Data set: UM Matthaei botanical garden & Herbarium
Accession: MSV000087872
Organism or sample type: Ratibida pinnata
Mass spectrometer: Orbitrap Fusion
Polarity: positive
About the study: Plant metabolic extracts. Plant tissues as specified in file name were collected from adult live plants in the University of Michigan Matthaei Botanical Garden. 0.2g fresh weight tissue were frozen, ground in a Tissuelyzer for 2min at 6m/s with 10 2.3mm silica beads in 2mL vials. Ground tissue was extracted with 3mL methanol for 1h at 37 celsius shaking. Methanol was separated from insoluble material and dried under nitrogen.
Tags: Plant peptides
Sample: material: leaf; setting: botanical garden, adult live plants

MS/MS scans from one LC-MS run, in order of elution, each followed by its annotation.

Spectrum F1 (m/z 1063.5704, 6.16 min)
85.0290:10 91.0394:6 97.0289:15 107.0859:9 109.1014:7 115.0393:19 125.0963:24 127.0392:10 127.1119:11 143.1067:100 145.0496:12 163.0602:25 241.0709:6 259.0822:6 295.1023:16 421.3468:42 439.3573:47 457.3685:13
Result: Ion formula C52H87O22+; adduct and structure open. Class: Steroids and steroid derivatives.
Peak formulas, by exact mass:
- 85.0290: C4H5O2+
- 91.0394: C3H7O3+
- 97.0289: C5H5O2+
- 107.0859: C8H11+
- 109.1014: C8H13+
- 115.0393: C5H7O3+
- 125.0963: C8H13O+
- 127.0392: C6H7O3+
- 127.1119: C8H15O+
- 143.1067: C8H15O2+
- 145.0496: C6H9O4+
- 163.0602: C6H11O5+
- 241.0709: C11H13O6+
- 259.0822: C11H15O7+
- 295.1023: C11H19O9+
- 421.3468: C30H45O+
- 439.3573: C30H47O2+
- 457.3685: C30H49O3+

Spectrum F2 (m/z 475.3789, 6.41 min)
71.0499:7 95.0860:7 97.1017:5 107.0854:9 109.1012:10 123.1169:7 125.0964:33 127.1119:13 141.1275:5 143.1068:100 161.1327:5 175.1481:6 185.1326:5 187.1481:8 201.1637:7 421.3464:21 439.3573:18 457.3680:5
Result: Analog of Cycloastragenol (CC(C)(O)C1CCC(C)(C2C(O)CC3(C)C4CC(O)C5C(C)(C)C(O)CCC56CC46CCC23C)O1); mass difference -15.9949, -O. 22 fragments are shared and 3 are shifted. That gives C30H50O4 ([M+H]+). Likely change: one oxygen fewer (a deoxy form). The formula is firmer than the structure.
Peak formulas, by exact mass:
- 71.0499: C4H7O+
- 95.0860: C7H11+
- 97.1017: C7H13+
- 107.0854: C8H11+
- 109.1012: C8H13+
- 123.1169: C9H15+
- 125.0964: C8H13O+
- 127.1119: C8H15O+
- 141.1275: C9H17O+
- 143.1068: C8H15O2+
- 175.1481: C13H19+
- 185.1326: C14H17+
- 187.1481: C14H19+
- 201.1637: C15H21+
- 421.3464: C30H45O+ (loss of 3 H2O)
- 439.3573: C30H47O2+ (loss of 2 H2O)

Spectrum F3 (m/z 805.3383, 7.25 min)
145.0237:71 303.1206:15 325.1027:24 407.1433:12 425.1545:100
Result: Unassigned.

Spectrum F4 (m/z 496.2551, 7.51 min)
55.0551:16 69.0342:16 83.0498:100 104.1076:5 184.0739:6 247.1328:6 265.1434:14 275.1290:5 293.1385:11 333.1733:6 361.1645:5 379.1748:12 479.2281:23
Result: C25H38NO9+; most likely C25H34O9 as [M+NH4]+. No structure assigned. Class: Prenol lipids.
Peak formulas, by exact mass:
- 55.0551: C4H7+
- 69.0342: C4H5O+
- 83.0498: C5H7O+
- 247.1328: C15H19O3+
- 265.1434: C15H21O4+
- 275.1290: C16H19O4+
- 293.1385: C16H21O5+
- 361.1645: C20H25O6+ (loss of C5H13NO3)
- 379.1748: C20H27O7+ (loss of C5H11NO2)
- 479.2281: C25H35O9+ (loss of NH3)

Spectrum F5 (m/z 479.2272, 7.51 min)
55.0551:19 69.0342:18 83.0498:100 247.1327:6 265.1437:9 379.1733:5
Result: Ion formula C25H35O9+; adduct and structure open. Another ion of the same compound would help confirm this.
Peak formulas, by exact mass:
- 55.0551: C4H7+
- 69.0342: C4H5O+
- 83.0498: C5H7O+
- 247.1327: C15H19O3+
- 265.1437: C15H21O4+

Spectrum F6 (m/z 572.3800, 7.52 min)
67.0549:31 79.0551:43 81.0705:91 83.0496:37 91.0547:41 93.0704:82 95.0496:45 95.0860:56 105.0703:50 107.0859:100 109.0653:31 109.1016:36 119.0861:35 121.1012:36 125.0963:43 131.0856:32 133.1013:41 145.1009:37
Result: C30H54NO9+; most likely C30H50O9 as [M+NH4]+. No structure assigned.
Candidates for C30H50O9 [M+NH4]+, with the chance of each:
- CCC(O)C(C)C1OC1CC(C)(O)C=CC=C(C)C1OC(=O)CC(O)CCC(C)(O)C(OC(C)=O)CCC1C, p=0.09
- CCC(O)C(C)(O)C1OC1CC(C)C=CC=C(C)C1OC(=O)CC(O)CCC(C)(O)C(OC(C)=O)CCC1C, p=0.04
- CCC(O)C(C)C(O)C(O)CC(C)C=CC=C(C)C1OC(=O)CC(O)CCC(C)(O)C(OC(C)=O)C=CC1C, p=0.03
- none of these, p=0.84
Peak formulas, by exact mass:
- 67.0549: C5H7+
- 79.0551: C6H7+
- 81.0705: C6H9+
- 83.0496: C5H7O+
- 91.0547: C7H7+
- 93.0704: C7H9+
- 95.0496: C6H7O+
- 95.0860: C7H11+
- 105.0703: C8H9+
- 107.0859: C8H11+
- 109.0653: C7H9O+
- 109.1016: C8H13+
- 119.0861: C9H11+
- 121.1012: C9H13+
- 125.0963: C8H13O+
- 131.0856: C10H11+
- 133.1013: C10H13+
- 145.1009: C11H13+

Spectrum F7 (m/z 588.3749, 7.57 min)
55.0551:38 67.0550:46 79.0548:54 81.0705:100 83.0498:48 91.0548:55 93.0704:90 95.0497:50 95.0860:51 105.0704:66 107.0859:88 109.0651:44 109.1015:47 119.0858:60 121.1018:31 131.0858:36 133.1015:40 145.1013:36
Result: C30H54NO10+; most likely C30H50O10 as [M+NH4]+. No structure assigned.
Peak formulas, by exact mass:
- 55.0551: C4H7+
- 67.0550: C5H7+
- 79.0548: C6H7+
- 81.0705: C6H9+
- 83.0498: C5H7O+
- 91.0548: C7H7+
- 93.0704: C7H9+
- 95.0497: C6H7O+
- 95.0860: C7H11+
- 105.0704: C8H9+
- 107.0859: C8H11+
- 109.0651: C7H9O+
- 109.1015: C8H13+
- 119.0858: C9H11+
- 121.1018: C9H13+
- 131.0858: C10H11+
- 133.1015: C10H13+
- 145.1013: C11H13+

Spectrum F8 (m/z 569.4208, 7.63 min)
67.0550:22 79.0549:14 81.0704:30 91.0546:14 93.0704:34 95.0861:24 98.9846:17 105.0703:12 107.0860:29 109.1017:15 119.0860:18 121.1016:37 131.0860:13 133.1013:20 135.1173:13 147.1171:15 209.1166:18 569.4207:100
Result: Ion formula C36H57O5+; adduct and structure open.
Peak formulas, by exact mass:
- 67.0550: C5H7+
- 79.0549: C6H7+
- 81.0704: C6H9+
- 91.0546: C7H7+
- 93.0704: C7H9+
- 95.0861: C7H11+
- 105.0703: C8H9+
- 107.0860: C8H11+
- 109.1017: C8H13+
- 119.0860: C9H11+
- 121.1016: C9H13+
- 131.0860: C10H11+
- 133.1013: C10H13+
- 135.1173: C10H15+
- 147.1171: C11H15+
- 209.1166: C12H17O3+
- 569.4207: C36H57O5+ (precursor)

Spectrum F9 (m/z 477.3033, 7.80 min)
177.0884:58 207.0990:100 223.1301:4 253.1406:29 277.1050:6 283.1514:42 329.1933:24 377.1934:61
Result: No confident match or formula.

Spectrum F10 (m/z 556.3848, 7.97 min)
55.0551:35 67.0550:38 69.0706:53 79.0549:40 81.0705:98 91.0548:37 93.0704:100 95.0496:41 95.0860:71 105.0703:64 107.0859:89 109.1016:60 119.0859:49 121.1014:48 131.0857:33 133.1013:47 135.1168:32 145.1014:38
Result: C30H54NO8+; most likely C30H50O8 as [M+NH4]+. No structure assigned.
Candidates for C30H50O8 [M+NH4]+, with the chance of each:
- CCC(O)C(C)C1OC1CC(C)C=CC=C(C)C1OC(=O)CC(O)CCC(C)(O)C(OC(C)=O)CCC1C, p=0.10
- 5-O-mycarosyltylactone, CCC1CC(C)C(=O)C=CC(C)=CC(C)C(CC)OC(=O)CC(O)C(C)C1OC1CC(C)(O)C(O)C(C)O1, p=0.04
- none of these, p=0.86
Peak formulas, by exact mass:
- 55.0551: C4H7+
- 67.0550: C5H7+
- 69.0706: C5H9+
- 79.0549: C6H7+
- 81.0705: C6H9+
- 91.0548: C7H7+
- 93.0704: C7H9+
- 95.0496: C6H7O+
- 95.0860: C7H11+
- 105.0703: C8H9+
- 107.0859: C8H11+
- 109.1016: C8H13+
- 119.0859: C9H11+
- 121.1014: C9H13+
- 131.0857: C10H11+
- 133.1013: C10H13+
- 135.1168: C10H15+
- 145.1014: C11H13+

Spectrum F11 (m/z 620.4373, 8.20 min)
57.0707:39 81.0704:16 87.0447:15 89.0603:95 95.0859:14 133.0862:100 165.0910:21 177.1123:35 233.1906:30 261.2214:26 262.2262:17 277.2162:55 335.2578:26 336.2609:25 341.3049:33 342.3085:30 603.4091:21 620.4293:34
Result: C32H62NO10+; most likely C32H58O10 as [M+NH4]+. No structure assigned.
Candidates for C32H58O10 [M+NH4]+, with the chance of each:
- Igepal CA, CC(C)(C)CC(C)(C)c1ccc(OCCOCCOCCOCCOCCOCCOCCOCCOCCO)cc1, p=0.48
- CCCCCCCCc1ccc(OCCOCCOCCOCCOCCOCCOCCOCCOCCO)cc1, p=0.10
- none of these, p=0.42
Peak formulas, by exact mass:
- 57.0707: C4H9+
- 81.0704: C6H9+
- 87.0447: C4H7O2+
- 89.0603: C4H9O2+
- 95.0859: C7H11+
- 133.0862: C6H13O3+
- 165.0910: C10H13O2+
- 177.1123: C8H17O4+
- 233.1906: C16H25O+
- 261.2214: C18H29O+
- 277.2162: C18H29O2+
- 335.2578: C21H35O3+
- 341.3049: C21H41O3+
- 603.4091: C32H59O10+ (loss of NH3)
